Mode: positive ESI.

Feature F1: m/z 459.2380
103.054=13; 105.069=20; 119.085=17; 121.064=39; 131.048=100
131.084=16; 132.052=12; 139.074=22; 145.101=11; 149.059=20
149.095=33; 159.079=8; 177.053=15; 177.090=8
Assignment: Fumagillin, COC1C(OC(=O)C=CC=CC=CC=CC(=O)O)CCC2(CO2)C1C1(C)OC1CC=C(C)C or a close isomer (C26H34O7, [M+H]+). Confidence 1.00. Elutes at 6.2 min.
Possible structures for C26H34O7 [M+H]+ (probability): 23% Fumagillin, COC1C(OC(=O)C=CC=CC=CC=CC(=O)O)CCC2(CO2)C1C1(C)OC1CC=C(C)C; 3% COC1C(OC(=O)C=CC=CC=CC=CC(=O)O)CC2(CO2)CC1C1(C)OC1CC=C(C)C; 74% not listed
Peaks: m/z 177.090 C11H13O2+; m/z 149.095 C10H13O+; m/z 145.101 C11H13+; m/z 139.074 C8H11O2+; m/z 131.048 C9H7O+; m/z 121.064 C8H9O+; m/z 119.085 C9H11+; m/z 105.069 C8H9+; m/z 103.054 C8H7+

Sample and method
Source: Fungi
MS platform: Xevo G2-S QTof
Study design: Metabolomic survey of extracts from different fungal isolates from the Brazilian Amazon. Each run is a different isolate, so there is no designed comparison between groups.
This injection: material: fungal culture extract; medium: solid medium; method: reverse phase C18, positive ESI, Xevo G2-S QTof; extract: ethyl acetate, C18 solid phase extraction
Dataset: Metabolomic data of fungi from the Brazilian Amazon
Keywords: Fungi, Amazon, Brazil
